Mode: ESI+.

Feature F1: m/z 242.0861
**above 30% of base peak** 57.0334 [C3H5O+], 101.0218, 129.0177 [C5H5O4+], 143.0341 [C6H7O4+ (loss of CH9NO4)], 161.0445 [C6H9O5+ (loss of CH7NO3)], 189.0403
**10-30%** 55.0179 [C3H3O+], 58.0658, 61.0285 [C2H5O2+], 84.0805, 85.0304, 89.0207, 103.0384 [C4H7O3+], 115.0395 [C5H7O3+], 127.1016, 133.0486 [C5H9O4+], 142.9823 [CH3O8+ (loss of C6H13N)], 154.0431, 157.0111, 159.0312, 164.9605, 171.0287 [C7H7O5+ (loss of H9NO3)]
C7H16NO8+; most likely C7H12O8 as [M+NH4]+. No structure assigned. Confidence 0.94. RT = 87 s

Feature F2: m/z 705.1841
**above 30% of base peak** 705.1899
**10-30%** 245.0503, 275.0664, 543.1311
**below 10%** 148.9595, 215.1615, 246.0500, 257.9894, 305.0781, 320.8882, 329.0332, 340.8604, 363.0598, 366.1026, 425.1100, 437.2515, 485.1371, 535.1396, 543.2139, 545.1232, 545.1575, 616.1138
No annotation. RT = 90 s

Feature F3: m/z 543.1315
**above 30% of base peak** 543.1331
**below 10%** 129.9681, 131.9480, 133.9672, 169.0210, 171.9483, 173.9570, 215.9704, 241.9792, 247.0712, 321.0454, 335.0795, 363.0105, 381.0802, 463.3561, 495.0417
Not annotated. RT = 103 s

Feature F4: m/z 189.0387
**above 30% of base peak** 45.0331 [C2H5O+], 55.0179 [C3H3O+], 57.0336 [C3H5O+], 101.0229 [C4H5O3+ (loss of C3H4O3)]
**10-30%** 58.0257, 73.0278 [C3H5O2+], 73.0569, 102.0264, 115.0387 [C5H7O3+ (loss of C2H2O3)], 129.0175 [C5H5O4+ (loss of C2H4O2)], 133.0610, 157.0124 [C6H5O5+ (loss of CH4O)]
**below 10%** 48.9472, 56.0211, 71.0334, 75.0438 [C3H7O2+], 87.0443 [C4H7O2+], 89.0227 [C3H5O3+], 94.9877, 156.0262, 173.0438, 175.0454
C7H9O6+; most likely C7H8O6 as [M+H]+. No structure assigned. Confidence 0.91. RT = 113 s.
Chance of each structure for C7H8O6 [M+H]+: 5% 5-(1-hydroxy-2-methoxyethyl)oxolane-2,3,4-trione, COCC(O)C1OC(=O)C(=O)C1=O; 4% COC1=C(O)C(=O)OC1C(=O)CO (in silico); 4% COC(=O)C1OC(=O)C(O)=C1OC (in silico); 87% something else

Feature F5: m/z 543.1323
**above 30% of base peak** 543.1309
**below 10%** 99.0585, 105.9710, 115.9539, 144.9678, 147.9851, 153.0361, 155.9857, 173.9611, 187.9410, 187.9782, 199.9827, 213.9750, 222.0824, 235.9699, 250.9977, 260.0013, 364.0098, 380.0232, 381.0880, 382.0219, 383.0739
No annotation. RT = 116 s

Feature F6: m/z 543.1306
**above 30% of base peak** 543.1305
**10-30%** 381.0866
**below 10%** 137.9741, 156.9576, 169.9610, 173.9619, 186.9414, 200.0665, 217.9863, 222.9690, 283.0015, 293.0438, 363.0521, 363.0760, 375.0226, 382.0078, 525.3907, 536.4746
Not annotated. RT = 116 s

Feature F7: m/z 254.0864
**above 30% of base peak** 159.0278 [C6H7O5+ (loss of C2H9NO3)]
**10-30%** 55.0181 [C3H3O+], 57.0356, 71.0122 [C3H3O2+], 75.0464, 84.9898, 101.0237 [C4H5O3+], 103.0460, 129.0181 [C5H5O4+], 131.0295, 133.0458, 141.0192, 145.0474, 203.0524, 219.0450
**below 10%** 94.0478, 127.0366, 142.0217, 143.0341 [C6H7O4+], 155.0818, 173.0397, 191.0535
Ion formula C8H16NO8+; adduct and structure open. Confidence 0.97. RT = 124 s

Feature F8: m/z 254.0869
**above 30% of base peak** 71.0126 [C3H3O2+], 159.0280 [C6H7O5+ (loss of C2H9NO3)]
**10-30%** 57.0325 [C3H5O+], 97.0284 [C5H5O2+], 103.0383 [C4H7O3+], 115.0390 [C5H7O3+], 129.0175 [C5H5O4+], 131.0369, 141.0188 [C6H5O4+], 145.0471, 157.0155, 189.0398 [C7H9O6+ (loss of CH7NO2)], 191.0537 [C7H11O6+ (loss of CH5NO2)], 219.0445
**below 10%** 73.0309, 75.0442 [C3H7O2+], 85.0277 [C4H5O2+], 96.9912 [C4HO3+], 143.0360, 160.0479, 161.0307, 163.0592 [C6H11O5+ (loss of C2H5NO3)]
C8H16NO8+; most likely C8H12O8 as [M+NH4]+. No structure assigned. Confidence 0.94. RT = 128 s.
Chance of each structure for C8H12O8 [M+NH4]+: 11% COC(=O)C(O)C(O)(CC(=O)O)C(=O)OC; 4% COC(=O)C1OC(O)C(O)OC1C(=O)OC (in silico); 85% something else

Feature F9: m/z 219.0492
**above 30% of base peak** 45.0337 [C2H5O+], 59.0130 [C2H3O2+], 71.0129 [C3H3O2+], 103.0405, 131.0333 [C5H7O4+ (loss of C3H4O3)], 159.0287 [C6H7O5+ (loss of C2H4O2)]
**10-30%** 59.0486 [C3H7O+], 61.0290 [C2H5O2+], 75.0434 [C3H7O2+], 112.9772, 127.0012
**below 10%** 68.9039, 68.9982, 74.0613, 101.0219, 109.9808, 111.0071 [C5H3O3+], 113.0214, 124.0379, 142.0279, 148.9935, 159.0862
C8H11O7+; most likely C8H10O7 as [M+H]+. No structure assigned. Confidence 0.96. RT = 132 s.
Chance of each structure for C8H10O7 [M+H]+: 7% dimethyl (2S,3S)-3-hydroxy-5-oxooxolane-2,3-dicarboxylate, COC(=O)C1OC(=O)CC1(O)C(=O)OC (in silico); 3% COC(=O)C(O)C1OC(=O)C(OC)=C1O (in silico); 90% something else

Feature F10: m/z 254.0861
**above 30% of base peak** 131.0339 [C5H7O4+], 159.0289 [C6H7O5+ (loss of C2H9NO3)]
**10-30%** 45.0331 [C2H5O+], 71.0135 [C3H3O2+], 75.0444 [C3H7O2+], 85.0285 [C4H5O2+], 103.0390 [C4H7O3+], 129.0191, 145.0490 [C6H9O4+]
**below 10%** 47.0484 [C2H7O+], 59.0129 [C2H3O2+], 61.0271, 73.0283 [C3H5O2+], 98.9370, 117.0183 [C4H5O4+], 141.0202, 147.0291 [C5H7O5+], 155.0839, 179.0439, 192.0596, 203.0503, 219.0475
C8H16NO8+; most likely C8H12O8 as [M+NH4]+. No structure assigned. Confidence 0.94. RT = 133 s.
Chance of each structure for C8H12O8 [M+NH4]+: 11% COC(=O)C(O)C(O)(CC(=O)O)C(=O)OC; 4% COC(=O)C1OC(O)C(O)OC1C(=O)OC (in silico); 85% something else

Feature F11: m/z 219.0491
**above 30% of base peak** 45.0333 [C2H5O+], 71.0133 [C3H3O2+]
**10-30%** 47.0496 [C2H7O+], 59.0495 [C3H7O+], 75.0442 [C3H7O2+], 127.0015 [C5H3O4+ (loss of C3H8O3)], 131.0339 [C5H7O4+ (loss of C3H4O3)], 159.0297
**below 10%** 55.0527, 56.0465, 72.0160, 72.9369, 96.0049, 99.0077 [C4H3O3+], 103.0404, 111.0072 [C5H3O3+], 117.0176 [C4H5O4+], 130.0678, 141.0185 [C6H5O4+ (loss of C2H6O3)], 144.9789, 146.0521, 172.0588
C8H11O7+; most likely C8H10O7 as [M+H]+. No structure assigned. Confidence 0.95. RT = 133 s.
Chance of each structure for C8H10O7 [M+H]+: 7% dimethyl (2S,3S)-3-hydroxy-5-oxooxolane-2,3-dicarboxylate, COC(=O)C1OC(=O)CC1(O)C(=O)OC (in silico); 3% COC(=O)C(O)C1OC(=O)C(OC)=C1O (in silico); 90% something else

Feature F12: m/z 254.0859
**above 30% of base peak** 71.0125 [C3H3O2+], 131.0329 [C5H7O4+], 159.0284 [C6H7O5+ (loss of C2H9NO3)]
**10-30%** 45.0327 [C2H5O+], 103.0383 [C4H7O3+], 133.0498 [C5H9O4+], 143.0327 [C6H7O4+], 145.0510, 169.0126 [C7H5O5+ (loss of CH11NO3)], 191.0564, 219.0505 [C8H11O7+ (loss of H2O + NH3)]
**below 10%** 61.0270, 75.0450, 85.0284 [C4H5O2+], 111.0090, 127.0007, 132.0350, 141.0216, 157.0501 [C7H9O4+ (loss of CH7NO4)], 160.0319, 173.0450 [C7H9O5+ (loss of CH7NO3)], 201.0404
C8H16NO8+; most likely C8H12O8 as [M+NH4]+. No structure assigned. Confidence 0.96. RT = 133 s.
Chance of each structure for C8H12O8 [M+NH4]+: 11% COC(=O)C(O)C(O)(CC(=O)O)C(=O)OC; 4% COC(=O)C1OC(O)C(O)OC1C(=O)OC (in silico); 85% something else

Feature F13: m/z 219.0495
**above 30% of base peak** 71.0129 [C3H3O2+], 159.0287 [C6H7O5+ (loss of C2H4O2)]
**10-30%** 45.0329 [C2H5O+], 59.0134 [C2H3O2+], 103.0390 [C4H7O3+], 131.0345 [C5H7O4+ (loss of C3H4O3)]
**below 10%** 47.0486 [C2H7O+], 55.0181 [C3H3O+], 61.0285 [C2H5O2+], 68.9969 [C3HO2+], 72.0168, 73.0284, 75.0450, 99.0053, 101.0222, 113.0232, 117.0178 [C4H5O4+], 127.0036, 129.0173, 141.0181 [C6H5O4+ (loss of C2H6O3)], 145.0118, 157.0499
C8H11O7+; most likely C8H10O7 as [M+H]+. No structure assigned. Confidence 0.98. RT = 136 s.
Chance of each structure for C8H10O7 [M+H]+: 7% dimethyl (2S,3S)-3-hydroxy-5-oxooxolane-2,3-dicarboxylate, COC(=O)C1OC(=O)CC1(O)C(=O)OC (in silico); 3% COC(=O)C(O)C1OC(=O)C(OC)=C1O (in silico); 90% something else

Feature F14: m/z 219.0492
**above 30% of base peak** 71.0128 [C3H3O2+], 131.0334 [C5H7O4+ (loss of C3H4O3)]
**10-30%** 45.0334 [C2H5O+], 55.0183 [C3H3O+], 59.0129 [C2H3O2+], 75.0439 [C3H7O2+], 103.0388 [C4H7O3+], 159.0277 [C6H7O5+ (loss of C2H4O2)]
**below 10%** 47.0487 [C2H7O+], 59.0494 [C3H7O+], 60.0197, 61.0296, 68.9969 [C3HO2+], 72.0155, 85.0295, 99.0079, 111.0076, 113.0236, 117.0185 [C4H5O4+], 127.0023 [C5H3O4+ (loss of C3H8O3)], 141.0180 [C6H5O4+ (loss of C2H6O3)], 142.0229
Ion formula C8H11O7+; adduct and structure open. Confidence 1.00. RT = 137 s

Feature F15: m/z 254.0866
**above 30% of base peak** 131.0331 [C5H7O4+], 159.0286 [C6H7O5+ (loss of C2H9NO3)]
**10-30%** 45.0334 [C2H5O+], 71.0131 [C3H3O2+], 133.0477, 141.0181 [C6H5O4+], 145.0485 [C6H9O4+], 157.0498 [C7H9O4+ (loss of CH7NO4)], 160.0312, 191.0550 [C7H11O6+ (loss of CH5NO2)], 219.0499 [C8H11O7+ (loss of H2O + NH3)]
**below 10%** 59.0133 [C2H3O2+], 75.0433 [C3H7O2+], 99.0089, 103.0389 [C4H7O3+], 129.0196, 143.0333 [C6H7O4+], 169.0127, 173.0420, 177.0356, 189.0386 [C7H9O6+ (loss of CH7NO2)], 192.0604
C8H16NO8+; most likely C8H12O8 as [M+NH4]+. No structure assigned. Confidence 0.98. RT = 137 s.
Chance of each structure for C8H12O8 [M+NH4]+: 11% COC(=O)C(O)C(O)(CC(=O)O)C(=O)OC; 4% COC(=O)C1OC(O)C(O)OC1C(=O)OC (in silico); 85% something else

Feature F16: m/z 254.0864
**above 30% of base peak** 159.0281 [C6H7O5+ (loss of C2H9NO3)]
**10-30%** 71.0120 [C3H3O2+], 131.0329 [C5H7O4+], 141.0181 [C6H5O4+], 219.0484 [C8H11O7+ (loss of H2O + NH3)]
**below 10%** 45.0332 [C2H5O+], 59.0127, 75.0429 [C3H7O2+], 85.0280, 101.0250, 103.0386 [C4H7O3+], 111.0056, 125.0222, 127.0024, 129.0174 [C5H5O4+], 143.0339, 145.0509, 147.0279, 157.0490 [C7H9O4+ (loss of CH7NO4)], 160.0299, 173.0413, 191.0541 [C7H11O6+ (loss of CH5NO2)]
C8H16NO8+; most likely C8H12O8 as [M+NH4]+. No structure assigned. Confidence 0.98. RT = 137 s.
Chance of each structure for C8H12O8 [M+NH4]+: 11% COC(=O)C(O)C(O)(CC(=O)O)C(=O)OC; 4% COC(=O)C1OC(O)C(O)OC1C(=O)OC (in silico); 85% something else

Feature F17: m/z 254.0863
**above 30% of base peak** 71.0128 [C3H3O2+], 131.0338 [C5H7O4+], 159.0280 [C6H7O5+ (loss of C2H9NO3)]
**10-30%** 145.0490 [C6H9O4+], 157.0493 [C7H9O4+ (loss of CH7NO4)], 160.0316, 191.0538 [C7H11O6+ (loss of CH5NO2)], 219.0504 [C8H11O7+ (loss of H2O + NH3)]
**below 10%** 45.0333 [C2H5O+], 55.0181 [C3H3O+], 59.0139, 59.0498, 61.0280 [C2H5O2+], 75.0439 [C3H7O2+], 103.0376, 117.0186 [C4H5O4+], 133.0506, 141.0173 [C6H5O4+], 143.0317, 163.0605 [C6H11O5+ (loss of C2H5NO3)], 173.0405, 177.0384 [C6H9O6+ (loss of C2H7NO2)]
C8H16NO8+; most likely C8H12O8 as [M+NH4]+. No structure assigned. Confidence 0.98. RT = 138 s.
Chance of each structure for C8H12O8 [M+NH4]+: 11% COC(=O)C(O)C(O)(CC(=O)O)C(=O)OC; 4% COC(=O)C1OC(O)C(O)OC1C(=O)OC (in silico); 85% something else

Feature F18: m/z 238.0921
**above 30% of base peak** 143.0339 [C6H7O4+ (loss of C2H9NO3)]
**10-30%** 85.0292 [C4H5O2+], 87.0438 [C4H7O2+], 144.0391
**below 10%** 45.0325 [C2H5O+], 59.0133 [C2H3O2+], 67.0535 [C5H7+], 93.9422, 103.0560, 117.0553 [C5H9O3+], 122.0421, 158.0578, 168.0748, 175.0611
C8H16NO7+; most likely C8H12O7 as [M+NH4]+. No structure assigned. Confidence 0.94. RT = 165 s

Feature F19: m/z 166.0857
**above 30% of base peak** 120.0805 [C8H10N+ (loss of CH2O2)]
**10-30%** 77.0376 [C6H5+ (loss of C3H7NO2)], 103.0547 [C8H7+ (loss of CH5NO2)], 105.0433, 106.0423, 123.0457
**below 10%** 88.0231, 91.0646, 92.0504, 107.0466, 154.0530
C9H12NO2+; most likely C9H11NO2 as [M+H]+. No structure assigned. Confidence 0.99. RT = 167 s.
Chance of each structure: 30% Phenylalanine, NC(Cc1ccccc1)C(=O)O as [M+H]+; 9% Cinnamic acid, O=C(O)C=Cc1ccccc1 as [M+NH4]+; 61% something else

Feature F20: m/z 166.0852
**above 30% of base peak** 103.0544 [C8H7+ (loss of CH5NO2)], 120.0803 [C8H10N+ phenylalanine immonium]
**10-30%** 77.0388 [C6H5+ phenyl], 105.0446, 121.0832
**below 10%** 78.0404, 79.0537 [C6H7+ from *c1ccccc1], 84.9605, 91.0533 [C7H7+ benzyl/tropylium], 93.0327, 93.0682, 95.0498 [C6H7O+ (loss of C3H5NO)], 102.0448, 104.0588, 107.0498 [C7H7O+ (loss of C2H5NO)], 113.9556, 117.9402, 120.9429, 121.0630, 131.0511, 135.0447, 153.9555
Best structure, with high confidence: Phenylalanine, NC(Cc1ccccc1)C(=O)O (C9H11NO2, [M+H]+). Class: Carboxylic acids and derivatives. Confidence 0.91. RT = 169 s.
Chance of each structure for C9H11NO2 [M+H]+: 91% Phenylalanine, NC(Cc1ccccc1)C(=O)O; 9% something else

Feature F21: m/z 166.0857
**above 30% of base peak** 120.0802 [C8H10N+ phenylalanine immonium]
**10-30%** 77.0378 [C6H5+ phenyl], 91.0527, 103.0552
**below 10%** 54.0337, 78.0462, 79.0536 [C6H7+ from *c1ccccc1], 93.0728, 104.0577, 105.0431, 105.0705, 106.0716, 107.0492 [C7H7O+ (loss of C2H5NO)], 121.0847, 137.9631
C9H11NO2, seen as [M+H]+. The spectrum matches Phenylalanine, NC(Cc1ccccc1)C(=O)O (MSI level 2). Belongs to Organic acids and derivatives / Carboxylic acids and derivatives. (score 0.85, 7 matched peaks). RT = 169 s

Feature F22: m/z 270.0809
**above 30% of base peak** 161.0444 [C6H9O5+], 217.0334 [C8H9O7+ (loss of 2 H2O + NH3)]
**10-30%** 103.0387 [C4H7O3+], 131.0347, 235.0417
**below 10%** 45.0058, 45.0336, 59.0122 [C2H3O2+], 59.0500 [C3H7O+], 71.0117 [C3H3O2+], 87.0435 [C4H7O2+], 89.0602 [C4H9O2+], 98.9742, 131.9757, 132.0350, 161.0751, 162.0514, 163.0503, 182.0536, 217.0722, 218.0404, 248.9828
C8H16NO9+; most likely C8H12O9 as [M+NH4]+. No structure assigned. Confidence 0.91. RT = 173 s

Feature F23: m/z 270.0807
**above 30% of base peak** 131.0327 [C5H7O4+], 161.0448 [C6H9O5+], 217.0333 [C8H9O7+ (loss of 2 H2O + NH3)]
**10-30%** 87.0422, 103.0401
**below 10%** 45.0339 [C2H5O+], 59.0491 [C3H7O+], 65.9961, 69.0689 [C5H9+], 75.0444 [C3H7O2+], 104.0441, 132.0354, 168.0581, 175.0208, 189.0126, 216.9713, 218.0382
C8H16NO9+; most likely C8H12O9 as [M+NH4]+. No structure assigned. Confidence 0.90. RT = 184 s

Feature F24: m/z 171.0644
**above 30% of base peak** 111.0432 [C6H7O2+ (loss of C2H4O2)], 121.0392, 139.0385 [C7H7O3+ (loss of CH4O)]
**10-30%** 53.0383 [C4H5+], 55.0176 [C3H3O+], 65.0391 [C5H5+], 66.0402, 68.9969 [C3HO2+], 79.0176 [C5H3O+ (loss of C3H8O3)], 81.0329 [C5H5O+ (loss of C3H6O3)], 83.0505, 93.0334 [C6H5O+ (loss of C2H6O3)], 97.0271, 140.0420
**below 10%** 96.0193, 112.0145, 121.0050, 122.0404, 127.0378 [C6H7O3+ (loss of C2H4O)], 141.0530, 148.9740, 153.0169
C8H11O4+; most likely C8H10O4 as [M+H]+. No structure assigned. Class: Phenols. Confidence 0.95. RT = 198 s

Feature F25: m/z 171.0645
**above 30% of base peak** 111.0437 [C6H7O2+ (loss of C2H4O2)], 139.0390 [C7H7O3+ (loss of CH4O)]
**10-30%** 65.0392 [C5H5+], 68.9968 [C3HO2+], 81.0330 [C5H5O+ (loss of C3H6O3)], 93.0328 [C6H5O+ (loss of C2H6O3)], 121.0390
**below 10%** 51.0219 [C4H3+], 55.0176 [C3H3O+], 55.0287, 67.0182, 69.0323, 69.0701, 83.0490 [C5H7O+ (loss of C3H4O3)], 96.0201, 110.0357, 112.0468, 122.0183, 125.0236, 140.0422, 153.0203, 155.0334
C8H11O4+; most likely C8H10O4 as [M+H]+. No structure assigned. Class: Phenols. Confidence 0.98. RT = 199 s

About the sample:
Species: Nepenthes x ventrata
Acquired on: Bruker Daltonics maXis series
Study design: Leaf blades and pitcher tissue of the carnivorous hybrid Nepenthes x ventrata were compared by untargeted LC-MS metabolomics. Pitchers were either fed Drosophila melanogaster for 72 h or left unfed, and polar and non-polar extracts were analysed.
Method: concentrated injection, positive mode
Extract: polar (methanol buffer)
Material: leaf blade
Treatment: fed Drosophila melanogaster
Time: 72 h
Data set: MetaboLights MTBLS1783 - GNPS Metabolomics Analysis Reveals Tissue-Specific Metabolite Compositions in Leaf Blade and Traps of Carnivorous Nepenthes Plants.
